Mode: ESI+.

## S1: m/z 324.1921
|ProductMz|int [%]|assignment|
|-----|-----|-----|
|60.056|26||
|70.066|8|C4H8N+|
|84.081|33|C5H10N+|
|97.029|6|C5H5O2+|
|101.060|5|C5H9O2+|
|127.087|9|C6H11N2O+|
|130.086|13|C6H12NO2+|
|133.101|6|C10H13+|
|179.118|10|C10H15N2O+|
|194.118|5|C11H16NO2+|
|195.113|5|C10H15N2O2+|
|279.171|47|C15H23N2O3+|
|280.175|6||
|324.192|100|C16H26N3O4+ (precursor)|
What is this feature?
Tentative composition C16H26N3O4+. Retention 0.4 min.

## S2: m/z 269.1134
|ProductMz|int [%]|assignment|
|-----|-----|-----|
|70.066|38|C4H8N+|
|81.034|18|C5H5O+|
|84.081|34|C5H10N+|
|89.042|18||
|121.065|74|C8H9O+|
|127.039|100|C6H7O3+|
|134.060|18|C8H8NO+|
|137.046|29||
|152.071|84|C8H10NO2+|
|182.081|21|C9H12NO3+|
|211.108|39|C10H15N2O3+|
|252.123|68||
|253.155|33||
|269.113|64|C12H17N2O5+ (precursor)|
Best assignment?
Likely formula C12H16N2O5 ([M+H]+, ion C12H17N2O5+). Retention 0.4 min.
Structure candidates for C12H16N2O5 [M+H]+, most likely first: 0.05 CNCC(=O)NC(Cc1ccc(O)c(O)c1)C(=O)O; 0.04 Ser-Tyr, NC(CO)C(=O)NC(Cc1ccc(O)cc1)C(=O)O; 0.04 Tyrosyl-Serine, NC(Cc1ccc(O)cc1)C(=O)NC(CO)C(=O)O; 0.87 something else

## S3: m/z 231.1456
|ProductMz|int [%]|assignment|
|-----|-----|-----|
|70.066|7|C4H8N+|
|72.081|8|C4H10N+|
|84.081|35|C5H10N+|
|86.060|9|C4H8NO+|
|114.066|100|C4H8N3O+|
|114.092|14|C6H12NO+|
|126.092|85|C7H12NO+|
|128.071|7|C6H10NO2+|
|128.107|7|C7H14NO+|
|130.087|17|C6H12NO2+|
|137.060|8||
|189.124|9|C8H17N2O3+|
|213.123|9||
|231.145|20|C9H19N4O3+ (precursor)|
Identity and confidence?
Likely formula C9H18N4O3 ([M+H]+, ion C9H19N4O3+). Likely class: Carboxylic acids and derivatives. Retention 0.5 min.
Structure candidates for C9H18N4O3 [M+H]+, most likely first: 0.19 CC(C)C(NC(=O)CN(C)C(=N)N)C(=O)O; 0.05 CC(NC(=N)N)C(=O)NC(C(=O)O)C(C)C (in silico); 0.76 something else

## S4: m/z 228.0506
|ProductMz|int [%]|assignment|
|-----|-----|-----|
|70.066|21||
|74.024|10|C2H4NO2+|
|84.045|27|C4H6NO+|
|89.042|19||
|110.060|11|C6H8NO+|
|138.055|26|C7H8NO2+|
|139.039|100|C7H7O3+|
|149.060|12||
|154.050|42|C7H8NO3+|
|168.029|11|C7H6NO4+|
|182.045|27|C8H8NO4+|
|200.056|16|C8H10NO5+|
|209.092|11||
|228.051|73|C9H10NO6+ (precursor)|
Best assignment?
Likely formula C9H9NO6 ([M+H]+, ion C9H10NO6+). Retention 0.6 min.

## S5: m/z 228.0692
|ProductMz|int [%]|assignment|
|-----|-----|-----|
|61.011|6|C2H5S+|
|70.066|46|C4H8N+|
|85.029|3||
|87.026|12|C4H7S+|
|105.037|2||
|116.071|2||
|121.065|2||
|133.032|100|C5H9O2S+|
|134.035|6||
|146.060|5|C9H8NO+|
|149.060|3||
|228.069|12|C10H14NO3S+ (precursor)|
Identity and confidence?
Tentative composition C10H14NO3S+. Retention 0.7 min.
Structure candidates for C10H14NO3S [M]+, most likely first: 0.17 CSCCC(C(=O)O)[n+]1cccc(O)c1 (in silico); 0.83 something else

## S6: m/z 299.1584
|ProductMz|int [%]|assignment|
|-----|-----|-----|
|70.065|100|C4H8N+|
|84.081|64|C5H10N+|
|86.097|29|C5H12N+|
|114.066|30||
|116.071|55|C5H10NO2+|
|126.091|19|C7H12NO+|
|129.102|28|C6H13N2O+|
|142.048|66|C4H9NNaO3+|
|152.045|24||
|186.074|24|C6H13NNaO4+|
|187.108|49|C8H15N2O3+|
|222.076|30||
|255.132|84|C10H20N2NaO4+|
|299.159|73|C12H24N2NaO5+ (precursor)|
Best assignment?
Likely formula C12H24N2O5 ([M+Na]+, ion C12H24N2NaO5+). Likely class: Carboxylic acids and derivatives. Another ion of the same compound would help confirm this. Retention 0.8 min.

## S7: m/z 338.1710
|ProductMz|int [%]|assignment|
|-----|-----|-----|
|70.066|9|C4H8N+|
|84.081|58|C5H10N+|
|86.097|27|C5H12N+|
|98.060|7|C5H8NO+|
|126.055|9|C6H8NO2+|
|126.091|11|C7H12NO+|
|130.086|33|C6H12NO2+|
|146.118|15|C7H16NO2+|
|162.055|7|C9H8NO2+|
|167.082|39|C8H11N2O2+|
|172.097|7|C8H14NO3+|
|194.081|11|C10H12NO3+|
|309.852|6||
|338.172|100|C16H24N3O5+ (precursor)|
Best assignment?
Tentative composition C16H24N3O5+. Retention 0.8 min.

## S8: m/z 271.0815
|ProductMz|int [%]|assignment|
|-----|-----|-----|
|101.023|22|C4H5O3+|
|127.039|96|C6H7O3+|
|149.060|18|C9H9O2+|
|151.039|37|C8H7O3+|
|153.055|28|C8H9O3+|
|165.055|100|C9H9O3+|
|169.050|18|C8H9O4+|
|179.070|39|C10H11O3+|
|183.065|52|C9H11O4+|
|193.050|43|C10H9O4+|
|207.065|43|C11H11O4+|
|225.076|42|C11H13O5+|
|235.060|45|C12H11O5+|
|253.071|33|C12H13O6+|
What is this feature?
Best formula C12H14O7 as [M+H]+; not identified further. Retention 0.9 min.

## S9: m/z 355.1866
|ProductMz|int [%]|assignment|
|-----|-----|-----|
|70.065|10|C4H8N+|
|84.081|10|C5H10N+|
|86.096|8|C5H12N+|
|101.060|9|C5H9O2+|
|116.071|7|C5H10NO2+|
|122.060|9|C7H8NO+|
|125.071|26|C6H9N2O+|
|150.055|13|C8H8NO2+|
|152.071|67|C8H10NO2+|
|162.055|11|C9H8NO2+|
|170.081|36|C8H12NO3+|
|225.123|42|C11H17N2O3+|
|309.181|11|C16H25N2O4+|
|355.187|100|C17H27N2O6+ (precursor)|
What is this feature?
Ion C17H27N2O6+; neutral C17H26N2O6, RDBE 6; structure open. Retention 0.9 min.

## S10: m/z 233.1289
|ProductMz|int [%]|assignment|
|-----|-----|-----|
|55.055|10|C4H7+|
|72.081|7|C4H10N+|
|74.060|13|C3H8NO+|
|97.065|4|C6H9O+|
|101.060|16|C5H9O2+|
|111.044|5|C6H7O2+|
|113.964|4||
|133.076|33|C8H9N2+|
|155.070|5||
|173.081|7||
|193.930|8||
|211.941|4||
|217.107|12||
|233.129|100|C13H17N2O2+ (precursor)|
Annotation?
Composition C13H17N2O2+; not identified further. Possibly formed in the source. Retention 0.9 min.

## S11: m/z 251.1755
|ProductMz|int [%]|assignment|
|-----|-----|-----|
|59.050|13|C3H7O+|
|70.066|17|C4H8N+|
|86.097|84|C5H12N+|
|101.060|32|C5H9O2+|
|107.049|26|C7H7O+|
|137.060|14|C8H9O2+|
|138.052|29||
|147.044|23||
|149.060|15|C9H9O2+|
|152.107|25|C9H14NO+|
|154.084|23||
|188.071|15||
|234.149|25|C14H20NO2+|
|251.176|100|C14H23N2O2+ (precursor)|
Identity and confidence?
Composition C14H23N2O2+; not identified further. Retention 0.9 min.

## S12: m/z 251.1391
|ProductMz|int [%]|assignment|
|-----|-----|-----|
|55.055|5|C4H7+|
|59.050|6|C3H7O+|
|80.050|8|C5H6N+|
|101.060|13|C5H9O2+|
|105.033|5|C7H5O+|
|136.076|17|C8H10NO+|
|150.055|5|C8H8NO2+|
|154.084|7||
|193.134|4|C11H17N2O+|
|196.097|5|C10H14NO3+|
|205.134|37|C12H17N2O+|
|229.928|5||
|235.144|9||
|251.139|100|C13H19N2O3+ (precursor)|
What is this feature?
Likely formula C13H18N2O3 ([M+H]+, ion C13H19N2O3+). Retention 1.1 min.

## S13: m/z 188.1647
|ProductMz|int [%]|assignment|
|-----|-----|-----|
|55.055|8|C4H7+|
|71.086|6|C5H11+|
|72.081|5|C4H10N+|
|83.049|5|C5H7O+|
|88.112|11|C5H14N+|
|100.076|18|C5H10NO+|
|101.060|37|C5H9O2+|
|111.044|5||
|111.081|5|C7H11O+|
|121.966|7||
|125.096|5|C8H13O+|
|129.055|10||
|142.159|4|C9H20N+|
|188.165|100|C10H22NO2+ (precursor)|
Identity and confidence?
Likely formula C10H21NO2 ([M+H]+, ion C10H22NO2+). Retention 1.1 min.

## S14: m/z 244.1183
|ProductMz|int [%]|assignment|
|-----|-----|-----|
|72.081|13|C4H10N+|
|86.097|8|C5H12N+|
|112.076|11|C6H10NO+|
|123.081|8|C8H11O+|
|144.102|12|C7H14NO2+|
|149.060|10|C9H9O2+|
|163.076|14|C10H11O2+|
|169.087|8|C9H13O3+|
|180.102|100|C10H14NO2+|
|181.105|16||
|191.071|9|C11H11O3+|
|221.931|7||
|226.108|36|C11H16NO4+|
|244.120|18|C11H18NO5+ (precursor)|
What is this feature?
Tentative composition C11H18NO5+. Retention 1.3 min.

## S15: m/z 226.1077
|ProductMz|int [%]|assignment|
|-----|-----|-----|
|87.044|12|C4H7O2+|
|105.034|12|C7H5O+|
|105.070|12|C8H9+|
|123.044|14|C7H7O2+|
|125.071|60||
|134.097|32|C9H12N+|
|149.060|100|C9H9O2+|
|161.107|37||
|163.076|36|C10H11O2+|
|180.102|43|C10H14NO2+|
|181.145|46||
|191.070|26|C11H11O3+|
|209.129|89||
|226.108|68|C11H16NO4+ (precursor)|
Best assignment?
Composition C11H16NO4+; not identified further. Retention 1.3 min.

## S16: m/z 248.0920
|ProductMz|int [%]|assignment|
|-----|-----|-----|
|70.066|7|C4H8N+|
|102.055|6|C4H8NO2+|
|120.081|9|C8H10N+|
|123.044|19|C7H7O2+|
|135.117|6||
|147.044|17|C9H7O2+|
|165.055|15|C9H9O3+|
|192.911|6||
|202.086|100|C12H12NO2+|
|203.090|14||
|206.917|12||
|208.944|6||
|224.927|72||
|226.923|16||
What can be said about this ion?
Likely formula C13H13NO4 ([M+H]+, ion C13H14NO4+). Retention 1.4 min.
Structure candidates for C13H13NO4 [M+H]+, most likely first: 0.40 2-(but-2-ynoylamino)-3-(4-hydroxyphenyl)propanoic acid, CC#CC(=O)NC(Cc1ccc(O)cc1)C(=O)O; 0.60 something else

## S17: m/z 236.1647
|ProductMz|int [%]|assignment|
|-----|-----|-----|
|55.055|11|C4H7+|
|90.055|25|C3H8NO2+|
|90.977|9||
|101.060|17|C5H9O2+|
|104.071|10|C4H10NO2+|
|105.074|6||
|107.049|22|C7H7O+|
|118.032|42||
|136.112|46|C9H14N+|
|149.060|7|C9H9O2+|
|191.093|19||
|213.923|6||
|220.097|8||
|236.165|100|C14H22NO2+ (precursor)|
Best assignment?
Composition C14H22NO2+; not identified further. Retention 1.8 min.

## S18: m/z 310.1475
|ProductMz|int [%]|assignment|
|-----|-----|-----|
|84.081|1||
|86.990|1||
|100.022|11|C4H6NS+|
|105.001|4|C3H5O2S+|
|146.027|59|C5H8NO2S+|
|147.031|3||
|148.023|1||
|162.055|2||
|264.018|1||
|264.142|1||
|292.166|1||
|310.147|100|C16H24NO3S+ (precursor)|
What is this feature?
Formula only (level 4): C16H23NO3S, [M+H]+. Retention 1.9 min.

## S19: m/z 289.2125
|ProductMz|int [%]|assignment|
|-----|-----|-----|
|70.065|18|C4H8N+|
|72.081|13|C4H10N+|
|81.070|10|C6H9+|
|84.081|12|C5H10N+|
|86.097|19|C5H12N+|
|116.071|10|C5H10NO2+|
|123.044|14|C7H7O2+|
|129.102|16|C6H13N2O+|
|130.123|100|C7H16NO+|
|132.084|11||
|169.086|18||
|253.087|22||
|271.096|16||
|289.212|22|C14H29N2O4+ (precursor)|
Which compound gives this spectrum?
Composition C14H29N2O4+; not identified further. Another ion of the same compound would help confirm this. Retention 2.1 min.

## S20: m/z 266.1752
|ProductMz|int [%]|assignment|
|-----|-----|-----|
|84.081|8|C5H10N+|
|90.091|6|C4H12NO+|
|94.065|69|C6H8N+|
|105.034|11|C7H5O+|
|122.060|21|C7H8NO+|
|136.076|9|C8H10NO+|
|137.060|6|C8H9O2+|
|150.055|14|C8H8NO2+|
|154.048|6||
|163.076|7|C10H11O2+|
|166.123|13|C10H16NO+|
|193.134|54||
|239.139|13||
|266.175|100|C15H24NO3+ (precursor)|
What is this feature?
Composition C15H24NO3+; not identified further. Retention 2.2 min.

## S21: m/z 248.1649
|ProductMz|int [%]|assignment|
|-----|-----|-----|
|55.055|5|C4H7+|
|59.050|1||
|81.070|1||
|83.049|1|C5H7O+|
|93.070|1||
|95.086|1||
|101.060|8|C5H9O2+|
|133.101|1|C10H13+|
|135.117|4|C10H15+|
|148.112|32|C10H14N+|
|149.116|3||
|149.133|1||
|177.128|1||
|248.165|100|C15H22NO2+ (precursor)|
Which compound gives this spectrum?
Composition C15H22NO2+; not identified further. Retention 2.2 min.

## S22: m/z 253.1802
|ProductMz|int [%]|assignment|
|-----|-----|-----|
|81.070|43|C6H9+|
|95.086|87|C7H11+|
|107.086|43|C8H11+|
|109.101|63|C8H13+|
|119.086|35|C9H11+|
|123.117|18|C9H15+|
|133.101|22|C10H13+|
|135.117|23|C10H15+|
|173.133|21|C13H17+|
|175.148|33|C13H19+|
|191.143|33|C13H19O+|
|217.159|30|C15H21O+|
|223.170|57||
|235.170|100|C15H23O2+|
What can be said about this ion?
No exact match. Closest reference: 5-hydroxyculmorin, CC1(C)C(O)CCC2(C)C3C(O)CC2(C)C(O)C31 ([M+H-H2O]+ 237.1849), shifted by +15.9949 (+O). (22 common, 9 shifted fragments) Ion formula C15H25O3+. The scaffold is a hypothesis. Retention 2.4 min.

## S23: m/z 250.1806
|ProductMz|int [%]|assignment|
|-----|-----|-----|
|55.055|13|C4H7+|
|59.050|3|C3H7O+|
|83.049|4|C5H7O+|
|101.060|21|C5H9O2+|
|150.128|56|C10H16N+|
|151.131|6||
|250.180|100|C15H24NO2+ (precursor)|
Annotation?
Composition C15H24NO2+; not identified further. Retention 2.6 min.

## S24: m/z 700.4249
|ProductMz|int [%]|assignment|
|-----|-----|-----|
|70.066|100|C4H8N+|
|72.081|64|C4H10N+|
|86.097|61|C5H12N+|
|115.087|19|C5H11N2O+|
|116.071|19|C5H10NO2+|
|157.098|24|C7H13N2O2+|
|169.134|91|C9H17N2O+|
|185.092|20|C8H13N2O3+|
|185.129|18|C9H17N2O2+|
|197.129|38|C10H17N2O2+|
|213.124|25|C10H17N2O3+|
|233.150|22|C10H21N2O4+|
|298.176|15|C14H24N3O4+|
|429.272|19|C20H37N4O6+|
Identity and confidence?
Likely formula C32H57N7O10 ([M+H]+, ion C32H58N7O10+). Retention 2.8 min.

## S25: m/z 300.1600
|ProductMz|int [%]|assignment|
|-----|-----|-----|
|81.034|80|C5H5O+|
|81.070|39|C6H9+|
|91.054|28|C7H7+|
|93.070|28|C7H9+|
|95.086|29|C7H11+|
|97.065|25|C6H9O+|
|119.086|41|C9H11+|
|121.065|70|C8H9O+|
|130.065|59|C9H8N+|
|163.075|30|C10H11O2+|
|189.128|29|C13H17O+|
|219.138|100|C14H19O2+|
|220.141|25||
|229.123|33|C15H17O2+|
Identity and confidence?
Formula C18H21NO3 ([M+H]+), rings plus double bonds: 9. No structure assigned. Retention 2.9 min.

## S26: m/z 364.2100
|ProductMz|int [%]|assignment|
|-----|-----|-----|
|57.070|2|C4H9+|
|69.070|2|C5H9+|
|81.070|4|C6H9+|
|93.070|2|C7H9+|
|99.081|4|C6H11O+|
|121.065|2|C8H9O+|
|121.101|2||
|154.084|4|C6H13NNaO2+|
|233.115|7|C12H18NaO3+|
|251.126|13|C12H20NaO4+|
|252.129|2||
|346.199|34|C18H29NNaO4+|
|347.203|8||
|364.210|100|C18H31NNaO5+ (precursor)|
Which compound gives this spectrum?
Likely formula C18H31NO5 ([M+Na]+, ion C18H31NNaO5+). Retention 2.9 min.

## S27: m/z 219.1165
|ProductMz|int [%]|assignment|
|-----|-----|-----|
|71.050|14|C4H7O+|
|72.045|14|C3H6NO+|
|100.076|8|C5H10NO+|
|102.037|13|C4H8NS+|
|105.070|13|C8H9+|
|114.037|8|C5H8NS+|
|131.049|8||
|131.064|11|C5H11N2S+|
|132.048|17|C5H10NOS+|
|142.087|100|C7H12NO2+|
|143.090|7||
|149.075|47|C5H13N2OS+|
|159.117|10||
|219.117|22|C9H19N2O2S+ (precursor)|
What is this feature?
Likely formula C9H18N2O2S ([M+H]+, ion C9H19N2O2S+). Likely class: Carboxylic acids and derivatives. Retention 3.0 min.
Structure candidates for C9H18N2O2S [M+H]+, most likely first: 0.16 CC(C)C(=O)NCCC(=O)NCCS (in silico); 0.08 N-[3-oxo-3-(2-sulfanylethylamino)propyl]butanamide, CCCC(=O)NCCC(=O)NCCS; 0.76 something else

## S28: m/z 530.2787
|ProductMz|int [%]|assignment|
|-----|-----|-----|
|70.066|10|C4H8N+|
|86.097|13|C5H12N+|
|93.070|11|C7H9+|
|95.086|12|C7H11+|
|109.101|9|C8H13+|
|116.071|13|C5H10NO2+|
|126.022|100|C2H8NO3S+|
|146.060|14|C9H8NO+|
|208.064|31|C7H14NO4S+|
|209.133|13|C16H17+|
|227.143|11|C16H19O+|
|333.221|22|C24H29O+|
|335.237|11|C24H31O+|
|351.232|21|C24H31O2+|
What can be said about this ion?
Composition C26H44NO8S+; not identified further. Likely class: Steroids and steroid derivatives. Retention 3.0 min.
Structure candidates for C26H43NO8S [M+H]+, most likely first: 0.14 CC(C=CC(=O)NCCS(=O)(=O)O)C1CCC2C3C(O)C(O)C4CC(O)CCC4(C)C3CC(O)C12C; 0.86 something else

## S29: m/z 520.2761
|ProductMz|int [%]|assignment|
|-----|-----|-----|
|70.065|9|C4H8N+|
|81.070|8|C6H9+|
|86.097|100|C5H12N+|
|95.049|7|C6H7O+|
|95.086|6|C7H11+|
|109.102|5|C8H13+|
|116.071|23|C5H10NO2+|
|120.081|30|C8H10N+|
|145.061|5|C5H9N2O3+|
|148.004|9||
|179.120|5||
|183.066|5|C9H11O4+|
|240.135|46|C11H18N3O3+|
|263.139|15|C14H19N2O3+|
What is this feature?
Composition C25H38N5O7+; not identified further. Likely class: Carboxylic acids and derivatives. Retention 3.1 min.

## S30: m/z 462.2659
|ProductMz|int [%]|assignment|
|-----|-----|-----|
|86.097|26|C5H12N+|
|116.071|32|C5H10NO2+|
|120.081|34|C8H10N+|
|126.022|100|C2H8NO3S+|
|150.059|23|C5H12NO2S+|
|159.117|24|C12H15+|
|172.133|20|C9H18NO2+|
|199.148|19|C15H19+|
|208.064|22|C7H14NO4S+|
|209.133|23|C16H17+|
|263.139|18||
|319.242|23|C24H31+|
|337.253|38|C24H33O+|
|462.267|25|C26H40NO4S+ (precursor)|
Best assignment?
Tentative composition C26H40NO4S+. Another ion of the same compound would help confirm this. Retention 3.2 min.

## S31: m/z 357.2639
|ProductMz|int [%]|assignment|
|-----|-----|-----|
|69.070|35|C5H9+|
|81.070|98|C6H9+|
|93.070|40|C7H9+|
|95.086|80|C7H11+|
|107.086|49|C8H11+|
|109.065|45|C7H9O+|
|109.101|100|C8H13+|
|119.086|42|C9H11+|
|121.101|52||
|123.117|56|C9H15+|
|133.101|35||
|135.117|33|C10H15+|
|137.133|43|C10H17+|
|303.232|31|C20H31O2+|
What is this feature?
Level 3: related to FA 18:1;O2, with +C2H2O (+42.0106 Da). 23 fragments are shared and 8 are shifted. So [M+H]+ of C20H36O5. The formula is firmer than the structure. Retention 3.5 min.

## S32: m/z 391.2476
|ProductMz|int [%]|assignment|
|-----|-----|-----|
|57.070|14|C4H9+|
|67.055|14|C5H7+|
|71.086|15|C5H11+|
|81.070|21|C6H9+|
|93.070|15|C7H9+|
|95.086|20|C7H11+|
|107.086|19|C8H11+|
|109.101|16|C8H13+|
|119.086|13|C9H11+|
|121.101|18||
|135.117|13|C10H15+|
|149.024|100|C8H5O3+|
|275.202|14|C18H27O2+|
|277.217|21|C18H29O2+|
What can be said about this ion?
Likely formula C21H36O5 ([M+Na]+, ion C21H36NaO5+). Retention 3.5 min.

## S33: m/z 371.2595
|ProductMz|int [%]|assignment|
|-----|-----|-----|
|81.070|41|C6H9+|
|93.070|23|C7H9+|
|95.086|38|C7H11+|
|107.086|41|C8H11+|
|109.101|36|C8H13+|
|121.101|35||
|133.101|25|C10H13+|
|145.101|28|C11H13+|
|147.117|24|C11H15+|
|159.117|37|C12H15+|
|253.195|27||
|255.211|47|C19H27+|
|353.248|54|C24H33O2+|
|371.259|100|C24H35O3+ (precursor)|
What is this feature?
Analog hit: Bufalin | CC12CCC(O)CC1CCC1C2CCC2(C)C(c3ccc(=O)oc3)CCC12O | [M+H]+ | delta -15.9949 | -O. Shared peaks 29, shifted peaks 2. That gives C24H34O3 ([M+H]+). The link is tentative. Retention 3.6 min.

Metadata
Organism: Mus musculus
MS platform: Q Exactive
Preparation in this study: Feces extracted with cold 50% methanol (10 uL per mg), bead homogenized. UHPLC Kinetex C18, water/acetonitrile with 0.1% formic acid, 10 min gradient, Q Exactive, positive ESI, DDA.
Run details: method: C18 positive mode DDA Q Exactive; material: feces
Dataset: Maternal Infant Mouse Antibiotics
